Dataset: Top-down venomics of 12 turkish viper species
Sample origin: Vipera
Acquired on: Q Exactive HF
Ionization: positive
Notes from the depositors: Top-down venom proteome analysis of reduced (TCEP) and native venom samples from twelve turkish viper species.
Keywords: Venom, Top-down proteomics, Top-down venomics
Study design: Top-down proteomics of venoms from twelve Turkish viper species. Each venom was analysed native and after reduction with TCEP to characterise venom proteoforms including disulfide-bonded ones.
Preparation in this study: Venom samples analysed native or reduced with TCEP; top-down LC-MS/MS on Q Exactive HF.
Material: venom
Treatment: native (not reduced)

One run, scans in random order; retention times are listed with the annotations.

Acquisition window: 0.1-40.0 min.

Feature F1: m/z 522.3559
60.0815, int 4
74.0971, int 9 = C4H12N+
86.0970, int 12 = C5H12N+
89.0603, int 3
104.1074, int 66 = C5H14NO+
125.0001, int 3
184.0735, int 100 = C5H15NO4P+
219.1046, int 4
219.1060, int 7
219.1082, int 3
303.3300, int 3
339.2895, int 2
504.3451, int 4 = C26H51NO6P+
522.3558, int 4 = precursor
Assignment: LPC 18:1, C26H52NO7P, [M+H]+; lysophosphatidylcholine by its class-specific fragments. Double-bond position and branching are not determined. Retention 1943 s.

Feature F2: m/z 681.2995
70.0658, int 85 = C4H8N+
71.0692, int 3
116.0709, int 51 = C5H10NO2+
127.0868, int 5 = C6H11N2O+
130.0654, int 7 = C9H8N+
155.0816, int 47 = C7H11N2O2+
156.0850, int 4
159.0918, int 52 = C10H11N2+
160.0952, int 5
173.0922, int 68 = C7H13N2O3+
174.0956, int 4
187.0867, int 4
270.1449, int 100 = C12H20N3O4+
271.1483, int 14
367.1402, int 5
384.1667, int 7
395.1351, int 5
412.1617, int 6
Assignment: C32H41N8O9+; most likely C32H40N8O9 as [M+H]+. No structure assigned. Class: Polypeptides. Retention 706 s.
Ranked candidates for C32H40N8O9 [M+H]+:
- NC(=O)CC(NC(=O)C1CCC(=O)N1)C(=O)NC(Cc1c[nH]c2ccccc12)C(=O)N1CCCC1C(=O)NCC(=O)N1CCCC1C(=O)O (in silico): 0.21
- something else: 0.79

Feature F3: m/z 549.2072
70.0658, int 6 = C4H8N+
86.0970, int 6 = C5H12N+
130.0653, int 12 = C9H8N+
159.0918, int 13 = C10H11N2+
197.1286, int 8 = C10H17N2O2+
220.0694, int 6
227.0791, int 9
231.0977, int 5
243.1341, int 11
248.0643, int 28
253.0973, int 5 = C15H13N2O2+
266.0748, int 32
324.1319, int 14
406.1486, int 26 = C19H21N5NaO4+
434.1436, int 9 = C20H21N5NaO5+
452.1541, int 51 = C20H23N5NaO6+
453.1573, int 6
549.2069, int 100 = precursor
Assignment: C25H30N6NaO7+; most likely C25H30N6O7 as [M+Na]+. No structure assigned. Retention 697 s.
Ranked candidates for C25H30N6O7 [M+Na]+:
- NC(=O)CC(NC(=O)C1CCC(=O)N1)C(=O)NC(Cc1c[nH]c2ccccc12)C(=O)N1CCCC1C(=O)O (in silico): 0.16
- something else: 0.84

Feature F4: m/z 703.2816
70.0658, int 8 = C4H8N+
72.0815, int 39 = C4H10N+
86.0970, int 100 = C5H12N+
136.0759, int 8 = C8H10NO+
143.1181, int 15 = C7H15N2O+
157.1337, int 4 = C8H17N2O+
171.1129, int 32 = C8H15N2O2+
175.1191, int 20 = C6H15N4O2+
185.1286, int 4
185.1650, int 10 = C10H21N2O+
213.1599, int 4
216.0981, int 4
229.1185, int 4
239.1756, int 4 = C13H23N2O2+
284.1970, int 10
292.1269, int 4
606.2286, int 10 = C27H33N7NaO8+
703.2812, int 26 = precursor
Assignment: C32H40N8NaO9+; most likely C32H40N8O9 as [M+Na]+. No structure assigned. Class: Polypeptides. Another ion of the same compound would help confirm this. Retention 706 s.

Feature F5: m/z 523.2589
70.0658, int 3
86.0970, int 32 = C5H12N+
104.0533, int 14 = C4H10NS+
116.0709, int 37 = C5H10NO2+
136.0759, int 10 = C8H10NO+
222.0948, int 16 = C12H16NOS+
229.1548, int 18 = C11H21N2O3+
267.1162, int 100 = C13H19N2O2S+
268.1196, int 10
295.1112, int 37 = C14H19N2O3S+
296.1145, int 3
408.1953, int 4
Assignment: C25H39N4O6S+; most likely C25H38N4O6S as [M+H]+. No structure assigned. Retention 772 s.

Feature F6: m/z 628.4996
57.0706, int 12 = C4H9+
71.0862, int 13 = C5H11+
73.0655, int 6 = C4H9O+
74.0971, int 7
85.1018, int 10 = C6H13+
87.0447, int 4
89.0603, int 100 = C4H9O2+
117.0914, int 4
133.0861, int 48 = C6H13O3+
177.1123, int 7 = C8H17O4+
216.9654, int 7
216.9675, int 20
216.9710, int 4
216.9726, int 5
216.9740, int 10
216.9753, int 11
216.9765, int 5
303.3292, int 6
Assignment: Ion formula C32H70NO10+; adduct and structure open. Retention 2083 s.

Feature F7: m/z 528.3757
72.0814, int 39 = C4H10N+
86.0970, int 58 = C5H12N+
132.1021, int 10 = C6H14NO2+
143.1180, int 17 = C7H15N2O+
157.1337, int 3
171.1129, int 35 = C8H15N2O2+
172.1162, int 2
185.1650, int 4
199.1806, int 74 = C11H23N2O+
200.1839, int 5
203.1392, int 18 = C9H19N2O3+
213.1598, int 5 = C11H21N2O2+
227.1754, int 100 = C12H23N2O2+
228.1789, int 8
281.2224, int 2
284.1969, int 5 = C14H26N3O3+
302.2074, int 3
326.2438, int 13 = C17H32N3O3+
Assignment: C26H50N5O6+; most likely C26H49N5O6 as [M+H]+. No structure assigned. Retention 960 s.

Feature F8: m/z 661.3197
72.0814, int 22 = C4H10N+
86.0970, int 54 = C5H12N+
130.0653, int 6 = C9H8N+
132.0809, int 5 = C9H10N+
141.1023, int 19 = C7H13N2O+
144.0809, int 6 = C10H10N+
159.0918, int 42 = C10H11N2+
170.0601, int 3
187.0867, int 6 = C11H11N2O+
201.1234, int 35 = C9H17N2O3+
229.1184, int 100 = C10H17N2O4+
230.1217, int 6
272.1758, int 12 = C16H22N3O+
300.1707, int 12
303.0975, int 52
304.1009, int 5
320.1241, int 18
342.2024, int 9
Assignment: Ion formula C31H45N6O10+; adduct and structure open. Class: Polypeptides. Retention 763 s.

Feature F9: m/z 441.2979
57.0706, int 5 = C4H9+
74.0971, int 33
80.9484, int 7
83.0861, int 5 = C6H11+
87.0446, int 12 = C4H7O2+
89.0602, int 10
90.9772, int 24
133.0861, int 14
158.9642, int 5
171.0054, int 6
196.9799, int 5
219.0977, int 27
219.0993, int 50 = C11H16NaO3+
219.1018, int 7 = C13H15O3+
303.3310, int 15
315.1567, int 24 = C17H24NaO4+
398.3957, int 4
441.2976, int 100 = precursor
Assignment: Bis(3,5,5-trimethylhexyl) phthalate, CC(CCOC(=O)c1ccccc1C(=O)OCCC(C)CC(C)(C)C)CC(C)(C)C or a close isomer (C26H42O4, [M+Na]+). Retention 1938 s.

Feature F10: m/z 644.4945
64.9781, int 3
74.0971, int 6
80.9484, int 5
87.0446, int 7 = C4H7O2+
89.0602, int 100 = C4H9O2+
90.9771, int 3
129.9877, int 3
133.0860, int 46 = C6H13O3+
177.1122, int 7 = C8H17O4+
196.9798, int 3
219.1247, int 7
219.1263, int 27 = C13H17NO2+•
226.9515, int 3
303.3288, int 5
303.3315, int 3
516.2486, int 2
Assignment: Ion formula C32H70NO11+; adduct and structure open. Class: Organooxygen compounds. Retention 2157 s.

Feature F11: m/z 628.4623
57.0706, int 11 = C4H9+
71.0862, int 13 = C5H11+
73.0291, int 58 = C3H5O2+
73.0654, int 6 = C4H9O+
74.0970, int 7
85.1018, int 12 = C6H13+
87.0446, int 9 = C4H7O2+
89.0603, int 100 = C4H9O2+
90.9772, int 4
117.0913, int 3
133.0861, int 54 = C6H13O3+
177.1123, int 12 = C8H17O4+
219.1294, int 7
219.1307, int 13
219.1325, int 15
219.1349, int 5
288.9220, int 7
303.3308, int 5
Assignment: C31H66NO11+; most likely C31H62O11 as [M+NH4]+. No structure assigned. Retention 2188 s.

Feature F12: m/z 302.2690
57.0706, int 2 = C4H9+
70.0658, int 2 = C4H8N+
71.0862, int 2 = C5H11+
73.0290, int 17 = C3H5O2+
85.1017, int 1
88.0762, int 9 = C4H10NO+
102.0918, int 3 = C5H12NO+
116.0709, int 1
134.0813, int 3 = C5H12NO3+
212.2373, int 1 = C14H30N+
219.0383, int 1
230.2479, int 14 = C14H32NO+
231.2513, int 2
256.2635, int 27 = C16H34NO+
257.2668, int 4
284.2584, int 3 = C17H34NO2+
285.2617, int 1
302.2689, int 100 = precursor
Assignment: C17H36NO3+; most likely C17H35NO3 as [M+H]+. No structure assigned. Retention 1762 s.

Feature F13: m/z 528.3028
74.0607, int 28 = C3H8NO+
86.0970, int 100 = C5H12N+
87.1003, int 3
116.0709, int 3
173.0922, int 7 = C7H13N2O3+
187.1442, int 7 = C9H19N2O2+
191.1027, int 35 = C7H15N2O4+
197.1285, int 12 = C10H17N2O2+
201.0871, int 2
215.1391, int 13 = C10H19N2O3+
225.1234, int 3
286.1761, int 5 = C13H24N3O4+
310.2124, int 3
338.2073, int 4 = C17H28N3O4+
421.2444, int 2
439.2551, int 6 = C21H35N4O6+
Assignment: C24H42N5O8+; most likely C24H41N5O8 as [M+H]+. No structure assigned. Class: Polypeptides. Retention 744 s.

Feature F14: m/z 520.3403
60.0815, int 3
74.0971, int 4
86.0970, int 14 = C5H12N+
104.1074, int 74 = C5H14NO+
184.0735, int 100 = C5H15NO4P+
185.0768, int 3
219.0764, int 3
219.0781, int 3
502.3291, int 3
520.3400, int 4 = precursor
Assignment: LPC 18:2, C26H50NO7P, [M+H]+; lysophosphatidylcholine by its class-specific fragments. Double-bond position and branching are not determined. Retention 1867 s.

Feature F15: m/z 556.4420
87.0446, int 3
89.0602, int 100 = C4H9O2+
90.0636, int 2
133.0861, int 58 = C6H13O3+
177.1123, int 13 = C8H17O4+
216.9572, int 3
371.2276, int 3
Assignment: C28H62NO9+; most likely C28H58O9 as [M+NH4]+. No structure assigned. Class: Organooxygen compounds. Retention 2016 s.
Ranked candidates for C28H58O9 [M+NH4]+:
- Octaethylene glycol monododecyl ether, CCCCCCCCCCCCOCCOCCOCCOCCOCCOCCOCCOCCO: 0.62
- something else: 0.38

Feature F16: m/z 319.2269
69.0706, int 5 = C5H9+
81.0705, int 6 = C6H9+
95.0861, int 6 = C7H11+
109.1016, int 13 = C8H13+
139.0755, int 6 = C8H11O2+
147.1170, int 9 = C11H15+
149.0963, int 12 = C10H13O+
165.1276, int 18 = C11H17O+
191.1432, int 17 = C13H19O+
216.9307, int 7
216.9329, int 8
216.9409, int 6
216.9422, int 6
217.1589, int 8 = C15H21O+
255.2109, int 28 = C19H27+
273.2215, int 20 = C19H29O+
301.2163, int 7 = C20H29O2+
319.2270, int 100 = precursor
Assignment: C20H31O3+; most likely C20H30O3 as [M+H]+. No structure assigned. Class: Prenol lipids. Retention 1890 s.
